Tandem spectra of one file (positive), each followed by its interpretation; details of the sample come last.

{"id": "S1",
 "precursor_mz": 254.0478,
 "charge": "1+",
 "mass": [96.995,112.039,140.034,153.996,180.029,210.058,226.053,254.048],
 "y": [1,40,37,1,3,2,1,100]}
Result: Ion C11H12NO4S+; neutral C11H11NO4S, RDBE 7; structure open. Eluted at 15.8 min.
Peak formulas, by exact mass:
m/z 112.039 C5H6NO2+
m/z 140.034 C6H6NO3+
m/z 180.029 C8H6NO4+
m/z 210.058 C10H12NO2S+
m/z 254.048 C11H12NO4S+ (precursor)

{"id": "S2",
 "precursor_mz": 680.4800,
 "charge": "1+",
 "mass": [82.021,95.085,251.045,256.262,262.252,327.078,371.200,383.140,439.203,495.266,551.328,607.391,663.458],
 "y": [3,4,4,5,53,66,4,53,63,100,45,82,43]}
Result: Composition C42H67NO4P+; not identified further. Class: Organic phosphoric acids and derivatives. Estimated probability 0.94. Eluted at 14.5 min.
Peak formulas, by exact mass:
m/z 262.252 C18H32N+
m/z 327.078 C18H16O4P+
m/z 383.140 C22H24O4P+
m/z 439.203 C26H32O4P+
m/z 495.266 C30H40O4P+
m/z 551.328 C34H48O4P+
m/z 607.391 C38H56O4P+

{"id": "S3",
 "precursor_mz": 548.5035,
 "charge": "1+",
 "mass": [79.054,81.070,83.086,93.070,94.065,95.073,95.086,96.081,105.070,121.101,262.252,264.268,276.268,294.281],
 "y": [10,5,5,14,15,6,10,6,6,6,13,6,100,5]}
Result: Likely formula C35H65NO3 ([M+H]+, ion C35H66NO3+). Class: Sphingolipids. Estimated probability 0.94. Eluted at 14.4 min.
Peak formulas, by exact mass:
m/z 79.054 C6H7+
m/z 81.070 C6H9+
m/z 83.086 C6H11+
m/z 93.070 C7H9+
m/z 94.065 C6H8N+
m/z 95.086 C7H11+
m/z 96.081 C6H10N+
m/z 105.070 C8H9+
m/z 121.101 C9H13+
m/z 262.252 C18H32N+
m/z 264.268 C18H34N+
m/z 276.268 C19H34N+

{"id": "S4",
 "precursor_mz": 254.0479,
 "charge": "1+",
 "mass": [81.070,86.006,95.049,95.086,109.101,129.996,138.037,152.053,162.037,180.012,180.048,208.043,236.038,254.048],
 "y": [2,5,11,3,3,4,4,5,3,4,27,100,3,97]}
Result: Likely formula C11H11NO4S ([M+H]+, ion C11H12NO4S+). Estimated probability 0.84. Eluted at 12.4 min.
Peak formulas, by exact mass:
m/z 86.006 C3H4NS+
m/z 95.049 C6H7O+
m/z 129.996 C4H4NO2S+
m/z 152.053 C8H10NS+
m/z 180.012 C8H6NO2S+
m/z 180.048 C9H10NOS+
m/z 208.043 C10H10NO2S+
m/z 254.048 C11H12NO4S+ (precursor)

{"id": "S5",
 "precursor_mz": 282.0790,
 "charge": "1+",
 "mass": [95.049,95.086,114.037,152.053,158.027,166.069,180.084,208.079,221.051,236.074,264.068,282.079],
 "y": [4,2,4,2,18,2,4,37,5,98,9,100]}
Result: Best ion formula, uncertain: C13H16NO4S+. Estimated probability 0.78. Eluted at 12.8 min.
Peak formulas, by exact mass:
m/z 158.027 C6H8NO2S+
m/z 180.084 C10H14NS+
m/z 208.079 C11H14NOS+
m/z 236.074 C12H14NO2S+
m/z 264.068 C13H14NO3S+
m/z 282.079 C13H16NO4S+ (precursor)

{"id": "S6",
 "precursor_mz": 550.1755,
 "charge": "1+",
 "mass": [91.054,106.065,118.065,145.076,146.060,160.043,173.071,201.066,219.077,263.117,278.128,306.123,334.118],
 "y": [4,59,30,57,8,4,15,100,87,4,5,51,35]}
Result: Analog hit: Apalcillin | CC1(C)SC2C(NC(=O)C(NC(=O)c3c[nH]c4cccnc4c3=O)c3ccccc3)C(=O)N2C1C(=O)O | [M+H]+ | delta +28.0313 | +C2H4. That gives C27H27N5O6S ([M+H]+). Treat the relationship as a lead only. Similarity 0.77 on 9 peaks. Eluted at 11.7 min.
Peak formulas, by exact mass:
m/z 106.065 C7H8N+
m/z 145.076 C9H9N2+
m/z 173.071 C10H9N2O+
m/z 219.077 C11H11N2O3+

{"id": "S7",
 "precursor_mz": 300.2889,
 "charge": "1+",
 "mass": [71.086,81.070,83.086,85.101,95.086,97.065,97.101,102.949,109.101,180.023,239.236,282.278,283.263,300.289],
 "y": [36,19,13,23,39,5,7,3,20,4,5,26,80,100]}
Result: Composition C18H38NO2+; not identified further. Class: Organonitrogen compounds. Estimated probability 1.00. Eluted at 13.8 min.
Peak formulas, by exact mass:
m/z 71.086 C5H11+
m/z 81.070 C6H9+
m/z 83.086 C6H11+
m/z 85.101 C6H13+
m/z 95.086 C7H11+
m/z 97.065 C6H9O+
m/z 97.101 C7H13+
m/z 109.101 C8H13+
m/z 239.236 C16H31O+
m/z 283.263 C18H35O2+
m/z 300.289 C18H38NO2+ (precursor)

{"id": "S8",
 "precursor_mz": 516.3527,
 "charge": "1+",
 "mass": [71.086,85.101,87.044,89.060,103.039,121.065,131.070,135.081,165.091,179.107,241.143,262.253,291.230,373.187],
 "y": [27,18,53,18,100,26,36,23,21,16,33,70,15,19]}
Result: Composition C27H50NO8+; not identified further. Estimated probability 0.99. Eluted at 13.8 min.
Peak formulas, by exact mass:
m/z 71.086 C5H11+
m/z 85.101 C6H13+
m/z 87.044 C4H7O2+
m/z 103.039 C4H7O3+
m/z 121.065 C8H9O+
m/z 131.070 C6H11O3+
m/z 135.081 C9H11O+
m/z 165.091 C10H13O2+
m/z 179.107 C11H15O2+
m/z 241.143 C13H21O4+
m/z 262.253 C18H32N+
m/z 373.187 C18H29O8+

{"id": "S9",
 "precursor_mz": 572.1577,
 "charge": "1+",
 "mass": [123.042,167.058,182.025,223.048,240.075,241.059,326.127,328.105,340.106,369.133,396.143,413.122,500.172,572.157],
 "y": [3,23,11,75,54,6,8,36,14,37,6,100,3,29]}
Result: Likely formula C27H27N5O6S ([M+Na]+, ion C27H27N5NaO6S+). Class: Peptidomimetics. Estimated probability 0.99. Eluted at 11.7 min.
Peak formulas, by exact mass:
m/z 167.058 C9H8N2Na+
m/z 240.075 C11H11N3NaO2+
m/z 241.059 C11H10N2NaO3+
m/z 413.122 C21H18N4NaO4+
m/z 572.157 C27H27N5NaO6S+ (precursor)

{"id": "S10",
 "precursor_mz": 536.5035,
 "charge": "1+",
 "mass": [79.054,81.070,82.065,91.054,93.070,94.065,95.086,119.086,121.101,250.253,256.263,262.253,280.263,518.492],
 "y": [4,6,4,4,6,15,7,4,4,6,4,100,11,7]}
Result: Likely formula C34H65NO3 ([M+H]+, ion C34H66NO3+). Estimated probability 0.99. Eluted at 13.8 min.
Peak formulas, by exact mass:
m/z 81.070 C6H9+
m/z 82.065 C5H8N+
m/z 91.054 C7H7+
m/z 93.070 C7H9+
m/z 94.065 C6H8N+
m/z 95.086 C7H11+
m/z 119.086 C9H11+
m/z 250.253 C17H32N+
m/z 262.253 C18H32N+
m/z 280.263 C18H34NO+
m/z 518.492 C34H64NO2+

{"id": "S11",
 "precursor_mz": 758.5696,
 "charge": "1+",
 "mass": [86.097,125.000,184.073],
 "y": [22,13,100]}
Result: Lipid: PC 34:2 (C42H80NO8P, [M+H]+). Sum composition; the individual chains are not resolved. Eluted at 12.6 min.
Peak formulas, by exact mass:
m/z 86.097 C5H12N+
m/z 125.000 C2H6O4P+
m/z 184.073 C5H15NO4P+

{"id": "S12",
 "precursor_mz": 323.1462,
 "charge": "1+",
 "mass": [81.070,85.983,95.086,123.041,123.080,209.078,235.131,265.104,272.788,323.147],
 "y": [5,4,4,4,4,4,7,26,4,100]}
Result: Likely formula C15H24O6 ([M+Na]+, ion C15H24NaO6+). Estimated probability 0.93. Eluted at 15.5 min.
Peak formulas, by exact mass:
m/z 81.070 C6H9+
m/z 95.086 C7H11+
m/z 123.041 C5H8NaO2+
m/z 123.080 C8H11O+
m/z 209.078 C9H14NaO4+
m/z 235.131 C12H20NaO3+
m/z 265.104 C12H18NaO5+
m/z 323.147 C15H24NaO6+ (precursor)
Candidates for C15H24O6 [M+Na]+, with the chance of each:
C=CCOC1C(C2COC(C)(C)O2)OC2OC(C)(C)OC21 (6%)
C=CCC1(O)C(C2COC(C)(C)O2)OC2OC(C)(C)OC21 (6%)
C=CC1(O)C2OC(C)(C)OC2OC1(C)C1COC(C)(C)O1 (3%)
not listed (85%)

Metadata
Species: Penicillium
Instrument: Q Exactive
Preparation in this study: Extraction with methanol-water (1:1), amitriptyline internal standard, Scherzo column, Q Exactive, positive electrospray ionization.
This injection: extract: methanol-water (1:1); method: Scherzo column, positive ESI, Q Exactive; material: fungal Filtrate
Dataset: Tomato Endophyte Positive Mode
